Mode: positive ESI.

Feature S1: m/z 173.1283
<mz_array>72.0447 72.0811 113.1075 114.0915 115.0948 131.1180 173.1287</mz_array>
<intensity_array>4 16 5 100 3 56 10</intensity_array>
<ion>"C3H6NO+" "C4H10N+" "C6H13N2+ loss of C2H4O2" "C6H12NO+ loss of C2H5NO" "" "C6H15N2O+ loss of C2H2O" "C8H17N2O2+ precursor"</ion>
Interpretation: Neutral formula C8H16N2O2 ([M+H]+); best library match N-(4-acetamidobutyl)acetamide, SMILES CC(=O)NCCCCNC(C)=O. Regioisomers cannot be ruled out by MS2. Belongs to Organic acids and derivatives / Carboxylic acids and derivatives. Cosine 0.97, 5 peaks. Eluted at 0.5 min.

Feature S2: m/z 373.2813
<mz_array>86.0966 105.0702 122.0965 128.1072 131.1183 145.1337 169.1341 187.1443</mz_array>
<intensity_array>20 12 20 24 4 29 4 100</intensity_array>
<ion>"C5H12N+" "C8H9+" "C8H12N+" "C7H14NO+" "" "C7H17N2O+" "" "C9H19N2O2+"</ion>
Interpretation: Composition C18H37N4O4+; not identified further. Likely class: Carboxylic acids and derivatives. Eluted at 0.6 min.

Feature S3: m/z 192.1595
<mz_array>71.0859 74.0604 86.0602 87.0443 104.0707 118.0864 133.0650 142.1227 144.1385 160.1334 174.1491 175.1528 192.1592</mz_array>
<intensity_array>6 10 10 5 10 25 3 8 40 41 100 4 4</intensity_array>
<ion>"C5H11+" "C3H8NO+" "C4H8NO+" "C4H7O2+" "C4H10NO2+ loss of C5H12O" "C5H12NO2+ loss of C4H10O" "" "C8H16NO+ loss of CH6O2" "C8H18NO+ loss of CH4O2" "C8H18NO2+ loss of CH4O" "C9H20NO2+ loss of H2O" "" "C9H22NO3+ precursor"</ion>
Interpretation: Likely formula C9H21NO3 ([M+H]+, ion C9H22NO3+). Eluted at 0.7 min.
Possible structures for C9H21NO3 [M+H]+ (probability): 2-(hydroxymethyl)-2-(3-methylbutylamino)propane-1,3-diol, CC(C)CCNC(CO)(CO)CO: 24%; 2-(hydroxymethyl)-2-(pentan-2-ylamino)propane-1,3-diol, CCCC(C)NC(CO)(CO)CO: 19%; 2-(hydroxymethyl)-2-(2-methylbutylamino)propane-1,3-diol, CCC(C)CNC(CO)(CO)CO: 9%; 4-(3-methylbutylamino)butane-1,2,3-triol, CC(C)CCNCC(O)C(O)CO: 3%; none of these: 45%

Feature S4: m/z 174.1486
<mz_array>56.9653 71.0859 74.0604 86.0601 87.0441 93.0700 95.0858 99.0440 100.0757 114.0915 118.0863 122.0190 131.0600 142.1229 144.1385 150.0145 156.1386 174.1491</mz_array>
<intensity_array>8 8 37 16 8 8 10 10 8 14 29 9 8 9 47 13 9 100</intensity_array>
<ion>"" "C5H11+" "" "" "C4H7O2+ loss of C5H13N" "C7H9+ loss of C2H11NO2" "C7H11+ loss of C2H9NO2" "" "" "" "" "" "" "" "" "" "C9H18NO+ loss of H2O" "C9H20NO2+ precursor"</ion>
Interpretation: Composition C9H20NO2+; not identified further. Eluted at 0.7 min.

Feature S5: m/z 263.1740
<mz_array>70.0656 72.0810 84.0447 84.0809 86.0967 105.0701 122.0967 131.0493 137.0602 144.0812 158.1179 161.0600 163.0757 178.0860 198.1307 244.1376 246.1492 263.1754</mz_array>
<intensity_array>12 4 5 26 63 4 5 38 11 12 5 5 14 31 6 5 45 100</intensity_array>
<ion>"C4H8N+" "C4H10N+" "C4H6NO+" "C5H10N+" "C5H12N+" "C8H9+" "C8H12N+" "C9H7O+" "C8H9O2+" "C10H10N+" "C8H16NO2+" "C10H9O2+" "C10H11O2+" "C10H12NO2+ loss of C5H11N" "" "" "C15H20NO2+ loss of NH3" "C15H23N2O2+ precursor"</ion>
Interpretation: Composition C15H23N2O2+; not identified further. Eluted at 0.7 min.
Possible structures for C15H22N2O2 [M+H]+ (probability): COc1cc(C=CC=NCCCCCN)ccc1O (in silico): 18%; none of these: 82%

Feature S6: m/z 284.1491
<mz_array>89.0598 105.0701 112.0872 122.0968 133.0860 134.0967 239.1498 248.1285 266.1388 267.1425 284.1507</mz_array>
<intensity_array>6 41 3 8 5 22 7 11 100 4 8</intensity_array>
<ion>"C4H9O2+" "C8H9+" "" "C8H12N+" "C6H13O3+" "C9H12N+" "" "C14H18NO3+ loss of 2 H2O" "C14H20NO4+ loss of H2O" "" "C14H22NO5+ precursor"</ion>
Interpretation: Likely formula C14H21NO5 ([M+H]+, ion C14H22NO5+). Eluted at 0.8 min.
Possible structures for C14H21NO5 [M+H]+ (probability): 3,4,5,6-tetrahydroxy-2-(2-phenylethylamino)hexanal, O=CC(NCCc1ccccc1)C(O)C(O)C(O)CO: 14%; OCC1OC(O)(CNCCc2ccccc2)C(O)C1O (in silico): 5%; OC1COC(O)(CNCCc2ccccc2)C(O)C1O (in silico): 5%; OCC1(O)OC(CNCCc2ccccc2)C(O)C1O: 3%; none of these: 73%

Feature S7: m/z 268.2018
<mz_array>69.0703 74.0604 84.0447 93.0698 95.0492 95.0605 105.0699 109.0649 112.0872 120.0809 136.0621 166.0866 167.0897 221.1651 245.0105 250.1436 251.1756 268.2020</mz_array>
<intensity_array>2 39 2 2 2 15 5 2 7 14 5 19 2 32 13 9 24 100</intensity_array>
<ion>"C5H9+" "C3H8NO+" "C4H6NO+" "C7H9+" "C6H7O+" "C5H7N2+" "C8H9+" "C7H9O+" "C5H10N3+" "C8H10N+" "" "C9H12NO2+" "" "C13H21N2O+ loss of CH5NO" "" "" "C14H23N2O2+ loss of NH3" "C14H26N3O2+ precursor"</ion>
Interpretation: Composition C14H26N3O2+; not identified further. Eluted at 1.2 min.

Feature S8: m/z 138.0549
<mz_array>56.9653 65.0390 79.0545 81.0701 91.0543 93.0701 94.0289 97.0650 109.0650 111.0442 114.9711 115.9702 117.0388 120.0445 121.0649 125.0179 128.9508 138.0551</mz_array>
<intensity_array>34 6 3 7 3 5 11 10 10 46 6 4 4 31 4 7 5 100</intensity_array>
<ion>"" "C5H5+ loss of C2H3NO2" "C6H7+ loss of CHNO2" "" "" "" "C5H4NO+ loss of C2H4O" "" "" "C6H7O2+ loss of HCN" "" "" "" "C7H6NO+ loss of H2O" "" "" "" "C7H8NO2+ precursor"</ion>
Interpretation: Composition C7H8NO2+; not identified further. Eluted at 1.3 min.

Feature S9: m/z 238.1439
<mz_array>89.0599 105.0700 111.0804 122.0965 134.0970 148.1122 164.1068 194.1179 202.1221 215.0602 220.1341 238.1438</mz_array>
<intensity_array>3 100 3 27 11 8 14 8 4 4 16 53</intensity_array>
<ion>"" "C8H9+" "" "C8H12N+" "C9H12N+" "C10H14N+ loss of C3H6O3" "C10H14NO+ loss of C3H6O2" "" "C13H16NO+ loss of 2 H2O" "" "C13H18NO2+ loss of H2O" "C13H20NO3+ precursor"</ion>
Interpretation: Level 3: related to the [M+H]+ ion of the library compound, OCC(O)C(O)C(O)CNCCc1ccccc1, with -H2O (-18.0106 Da). That gives C13H20NO3+. Suggests water lost: an anhydro form, or an in-source dehydration ion of the same compound. The link is tentative. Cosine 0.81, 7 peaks. Eluted at 1.3 min.

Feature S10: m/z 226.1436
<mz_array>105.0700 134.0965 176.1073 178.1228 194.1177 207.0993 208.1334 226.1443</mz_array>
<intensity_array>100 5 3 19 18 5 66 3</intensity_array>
<ion>"C8H9+" "C9H12N+ loss of C3H8O3" "" "C11H16NO+ loss of CH4O2" "C11H16NO2+ loss of CH4O" "" "C12H18NO2+ loss of H2O" "C12H20NO3+ precursor"</ion>
Interpretation: Likely formula C12H19NO3 ([M+H]+, ion C12H20NO3+). Likely class: Benzene and substituted derivatives. Eluted at 1.5 min.

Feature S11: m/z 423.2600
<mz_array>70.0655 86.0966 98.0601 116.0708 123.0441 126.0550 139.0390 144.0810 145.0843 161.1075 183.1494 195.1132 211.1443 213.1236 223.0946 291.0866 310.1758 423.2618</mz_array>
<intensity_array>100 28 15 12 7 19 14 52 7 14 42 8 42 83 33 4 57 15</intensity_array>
<ion>"C4H8N+" "C5H12N+" "C5H8NO+" "C5H10NO2+" "C7H7O2+" "C6H8NO2+" "C7H7O3+" "C10H10N+" "" "C10H13N2+" "C10H19N2O+" "C10H15N2O2+" "C11H19N2O2+" "C10H17N2O3+" "C10H13N3O3+•" "" "C15H24N3O4+" "C21H35N4O5+ precursor"</ion>
Interpretation: Likely formula C21H34N4O5 ([M+H]+, ion C21H35N4O5+). Likely class: Polypeptides. Eluted at 1.5 min.
Possible structures for C21H34N4O5 [M+H]+ (probability): CC(C)CC(N)C(=O)N1CCCC1C(=O)N1CCCC1C(=O)N1CCCC1C(=O)O (in silico): 12%; CCC(C)C(N)C(=O)N1CCCC1C(=O)N1CCCC1C(=O)N1CCCC1C(=O)O (in silico): 9%; none of these: 79%

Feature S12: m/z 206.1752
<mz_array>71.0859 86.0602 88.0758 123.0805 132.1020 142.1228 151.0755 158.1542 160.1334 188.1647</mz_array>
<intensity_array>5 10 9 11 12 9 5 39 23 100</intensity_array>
<ion>"C5H11+" "C4H8NO+" "C4H10NO+" "" "C6H14NO2+ loss of C4H10O" "C8H16NO+ loss of C2H8O2" "" "C9H20NO+ loss of CH4O2" "C8H18NO2+ loss of C2H6O" "C10H22NO2+ loss of H2O"</ion>
Interpretation: Likely formula C10H23NO3 ([M+H]+, ion C10H24NO3+). Eluted at 1.6 min.

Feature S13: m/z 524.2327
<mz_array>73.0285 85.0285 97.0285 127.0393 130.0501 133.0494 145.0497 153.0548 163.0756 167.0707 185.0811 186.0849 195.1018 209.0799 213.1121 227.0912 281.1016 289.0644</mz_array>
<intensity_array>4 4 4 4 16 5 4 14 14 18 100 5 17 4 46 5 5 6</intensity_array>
<ion>"" "C4H5O2+" "C5H5O2+" "" "" "C5H9O4+" "" "C8H9O3+" "C10H11O2+" "C9H11O3+" "C9H13O4+" "" "C11H15O3+" "" "C11H17O4+" "C11H15O5+" "C14H17O6+" ""</ion>
Interpretation: Likely formula C22H34O13 ([M+NH4]+, ion C22H38NO13+). Eluted at 1.7 min.

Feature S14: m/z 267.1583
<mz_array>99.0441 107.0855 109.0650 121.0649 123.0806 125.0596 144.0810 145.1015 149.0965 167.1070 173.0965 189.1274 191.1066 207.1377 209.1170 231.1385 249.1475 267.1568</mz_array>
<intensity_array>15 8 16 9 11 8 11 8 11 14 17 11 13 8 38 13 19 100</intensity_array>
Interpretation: Not annotated. Eluted at 2.0 min.

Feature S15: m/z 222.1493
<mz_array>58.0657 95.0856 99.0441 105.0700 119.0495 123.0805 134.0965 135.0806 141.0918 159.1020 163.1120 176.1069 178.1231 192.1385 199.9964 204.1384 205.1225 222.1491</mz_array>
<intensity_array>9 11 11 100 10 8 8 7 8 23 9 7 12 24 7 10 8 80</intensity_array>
<ion>"" "C7H11+" "C5H7O2+" "C8H9+" "C8H7O+" "C8H11O+ loss of C5H9NO" "" "C9H11O+ loss of C4H9NO" "C8H13O2+ loss of C5H7N" "" "C11H15O+ loss of C2H5NO" "C11H14NO+ loss of C2H6O" "C11H16NO+ loss of C2H4O" "C12H18NO+ loss of CH2O" "" "C13H18NO+ loss of H2O" "C13H17O2+ loss of NH3" "C13H20NO2+ precursor"</ion>
Interpretation: Composition C13H20NO2+; not identified further. Eluted at 2.0 min.

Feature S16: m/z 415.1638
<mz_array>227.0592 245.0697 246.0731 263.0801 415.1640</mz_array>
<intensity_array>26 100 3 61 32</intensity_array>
<ion>"" "C9H6FN8+" "" "" "C18H20FN8O3+ precursor"</ion>
Interpretation: Precursor ion composition C18H20FN8O3+; no structure assigned. Eluted at 2.8 min.

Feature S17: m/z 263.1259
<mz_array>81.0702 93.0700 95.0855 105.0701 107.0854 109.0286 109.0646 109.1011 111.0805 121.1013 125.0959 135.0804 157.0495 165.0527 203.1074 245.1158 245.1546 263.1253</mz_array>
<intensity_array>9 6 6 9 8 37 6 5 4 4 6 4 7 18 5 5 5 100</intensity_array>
<ion>"C6H9+" "C7H9+" "C7H11+" "C8H9+" "C8H11+" "C6H5O2+" "C7H9O+" "C8H13+" "C7H11O+" "" "C8H13O+" "C9H11O+" "C7H9O4+" "C7H10NaO3+ loss of C6H10O" "C13H15O2+ loss of H5NaO2" "C13H18NaO3+ loss of H2O" "" "C13H20NaO4+ precursor"</ion>
Interpretation: Composition C13H20NaO4+; not identified further. Another ion of the same compound would help confirm this. Eluted at 2.9 min.

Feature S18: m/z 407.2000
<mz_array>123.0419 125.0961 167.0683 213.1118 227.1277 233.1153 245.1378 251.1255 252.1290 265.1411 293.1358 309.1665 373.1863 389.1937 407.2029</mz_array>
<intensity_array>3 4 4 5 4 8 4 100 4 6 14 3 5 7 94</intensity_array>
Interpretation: Not annotated. Eluted at 3.3 min.

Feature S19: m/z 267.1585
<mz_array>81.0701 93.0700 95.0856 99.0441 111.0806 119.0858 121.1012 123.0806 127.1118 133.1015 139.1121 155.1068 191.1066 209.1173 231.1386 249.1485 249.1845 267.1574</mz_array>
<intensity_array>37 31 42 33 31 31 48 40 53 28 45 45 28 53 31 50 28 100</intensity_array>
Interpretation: No annotation. Eluted at 3.6 min.

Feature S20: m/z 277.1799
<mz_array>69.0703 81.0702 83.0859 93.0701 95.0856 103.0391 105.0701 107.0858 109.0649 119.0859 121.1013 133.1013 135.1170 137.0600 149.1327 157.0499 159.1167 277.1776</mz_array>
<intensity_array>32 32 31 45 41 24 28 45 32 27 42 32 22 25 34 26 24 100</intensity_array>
<ion>"C5H9+" "C6H9+" "C6H11+" "C7H9+" "C7H11+" "" "C8H9+" "C8H11+" "C7H9O+" "C9H11+" "" "C10H13+" "C10H15+" "C8H9O2+" "" "" "C12H15+" "C17H25O3+ precursor"</ion>
Interpretation: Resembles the [M+H-H2O]+ spectrum of FA 18:4;O (m/z 275.2006); the precursor differs by +O -CH2. That gives C17H25O3+. Treat the relationship as a lead only. Eluted at 3.6 min.

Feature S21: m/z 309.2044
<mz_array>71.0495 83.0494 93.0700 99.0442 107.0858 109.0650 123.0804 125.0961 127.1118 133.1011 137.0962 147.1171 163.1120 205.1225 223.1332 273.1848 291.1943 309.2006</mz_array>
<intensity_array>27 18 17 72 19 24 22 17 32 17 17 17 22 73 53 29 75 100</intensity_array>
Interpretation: Unknown. Eluted at 3.6 min.

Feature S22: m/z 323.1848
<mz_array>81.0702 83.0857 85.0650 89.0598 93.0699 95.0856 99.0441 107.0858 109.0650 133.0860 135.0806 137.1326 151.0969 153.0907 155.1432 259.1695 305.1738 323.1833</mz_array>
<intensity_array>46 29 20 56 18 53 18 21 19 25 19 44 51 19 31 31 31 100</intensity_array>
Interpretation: No confident match or formula. Eluted at 3.7 min.

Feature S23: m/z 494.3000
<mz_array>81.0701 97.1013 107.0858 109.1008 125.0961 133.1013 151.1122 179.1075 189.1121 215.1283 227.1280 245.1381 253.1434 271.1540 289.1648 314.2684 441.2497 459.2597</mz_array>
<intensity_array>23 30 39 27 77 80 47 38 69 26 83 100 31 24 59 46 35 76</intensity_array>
<ion>"C6H9+" "C7H13+" "C8H11+" "C8H13+" "C8H13O+" "C10H13+" "C10H15O+" "C11H15O2+" "C9H17O4+" "C11H19O4+" "C12H19O4+" "C12H21O5+" "C14H21O4+" "C14H23O5+" "C14H25O6+" "C18H36NO3+" "C23H37O8+ loss of 2 H2O + NH3" "C23H39O9+ loss of H2O + NH3"</ion>
Interpretation: Composition C23H44NO10+; not identified further. Eluted at 3.8 min.

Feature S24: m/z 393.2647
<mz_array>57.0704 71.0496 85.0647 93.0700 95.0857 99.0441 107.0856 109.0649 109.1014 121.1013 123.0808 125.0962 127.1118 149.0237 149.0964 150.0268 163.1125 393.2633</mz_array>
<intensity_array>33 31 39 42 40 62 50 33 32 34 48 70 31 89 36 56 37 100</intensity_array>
<ion>"C4H9+" "C4H7O+" "C5H9O+" "C7H9+" "C7H11+" "C5H7O2+" "C8H11+" "C7H9O+" "C8H13+" "" "C8H11O+" "C8H13O+" "C8H15O+" "C8H5O3+" "C10H13O+" "" "C11H15O+" "C23H37O5+ precursor"</ion>
Interpretation: Ion formula probably C23H37O5+. Eluted at 4.3 min.

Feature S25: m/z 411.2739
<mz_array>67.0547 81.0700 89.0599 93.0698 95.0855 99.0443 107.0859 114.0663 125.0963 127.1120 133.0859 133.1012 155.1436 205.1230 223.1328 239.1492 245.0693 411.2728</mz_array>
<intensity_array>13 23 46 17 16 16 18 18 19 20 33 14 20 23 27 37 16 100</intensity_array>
<ion>"C5H7+" "C6H9+" "" "C7H9+" "C7H11+" "C5H7O2+" "C8H11+" "" "C8H13O+" "C8H15O+" "" "C10H13+" "C10H19O+" "C13H17O2+" "C13H19O3+" "C10H23O6+" "" "C23H39O6+ precursor"</ion>
Interpretation: Ion formula probably C23H39O6+. Eluted at 4.4 min.

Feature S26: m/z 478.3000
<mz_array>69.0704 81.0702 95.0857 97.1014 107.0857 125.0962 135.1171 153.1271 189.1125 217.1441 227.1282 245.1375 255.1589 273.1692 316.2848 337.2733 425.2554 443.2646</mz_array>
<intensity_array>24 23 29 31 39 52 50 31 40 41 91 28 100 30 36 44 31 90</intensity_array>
<ion>"C5H9+" "C6H9+" "C7H11+" "C7H13+" "C8H11+" "C8H13O+" "C10H15+" "C10H17O+" "C9H17O4+" "C11H21O4+" "C12H19O4+" "C12H21O5+" "C14H23O4+" "C14H25O5+" "C18H38NO3+" "C21H37O3+" "C23H37O7+ loss of 2 H2O + NH3" "C23H39O8+ loss of H2O + NH3"</ion>
Interpretation: Composition C23H44NO9+; not identified further. Likely class: Glycerolipids. Eluted at 4.5 min.

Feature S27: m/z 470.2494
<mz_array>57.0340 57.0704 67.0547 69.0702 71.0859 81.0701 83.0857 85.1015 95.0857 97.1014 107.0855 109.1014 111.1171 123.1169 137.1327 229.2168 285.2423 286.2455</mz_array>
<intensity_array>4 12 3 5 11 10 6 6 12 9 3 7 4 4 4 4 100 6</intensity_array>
<ion>"C3H5O+" "C4H9+" "" "C5H9+" "C5H11+" "C6H9+" "C6H11+" "C6H13+" "C7H11+" "C7H13+" "" "C8H13+" "" "C9H15+" "" "" "C17H33O3+" ""</ion>
Interpretation: Composition C20H41NO9P+; not identified further. Likely class: Glycerophospholipids. Eluted at 4.6 min.

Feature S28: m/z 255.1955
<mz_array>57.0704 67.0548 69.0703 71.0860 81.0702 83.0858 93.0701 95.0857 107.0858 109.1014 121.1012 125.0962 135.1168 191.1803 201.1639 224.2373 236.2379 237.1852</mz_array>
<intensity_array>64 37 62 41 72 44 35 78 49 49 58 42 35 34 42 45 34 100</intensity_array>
<ion>"C4H9+" "C5H7+" "C5H9+" "C5H11+" "C6H9+" "C6H11+" "C7H9+" "C7H11+" "C8H11+" "C8H13+" "" "C8H13O+" "C10H15+" "C14H23+ loss of CH2O2 + H2O" "C15H21+ loss of 3 H2O" "" "" "C15H25O2+ loss of H2O"</ion>
Interpretation: Composition C15H27O3+; not identified further. Eluted at 4.6 min.

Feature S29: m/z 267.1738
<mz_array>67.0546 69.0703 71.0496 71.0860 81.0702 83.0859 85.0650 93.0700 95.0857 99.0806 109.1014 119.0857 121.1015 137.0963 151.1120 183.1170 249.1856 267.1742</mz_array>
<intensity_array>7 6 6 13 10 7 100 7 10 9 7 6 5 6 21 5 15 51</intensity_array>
<ion>"C5H7+" "C5H9+" "C4H7O+" "C5H11+" "C6H9+" "C6H11+" "C5H9O+" "C7H9+" "C7H11+" "C6H11O+" "C8H13+" "C9H11+" "" "C9H13O+" "C10H15O+" "C14H15+ loss of C5H8O" "" "C19H23O+ precursor"</ion>
Interpretation: Ion formula probably C19H23O+. Eluted at 4.7 min.

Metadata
Organism: Homo sapiens
MS platform: Q Exactive
Study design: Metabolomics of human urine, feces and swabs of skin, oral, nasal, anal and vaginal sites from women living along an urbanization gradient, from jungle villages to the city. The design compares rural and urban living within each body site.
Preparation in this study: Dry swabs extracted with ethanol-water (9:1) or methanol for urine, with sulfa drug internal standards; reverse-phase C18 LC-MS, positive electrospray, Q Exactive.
Run details: clinical group: healthy; method: C18 positive ESI, Q Exactive; material: vagina; extract: ethanol-water (9:1)
Data set: Amerindians UrbanizationGradient
Repository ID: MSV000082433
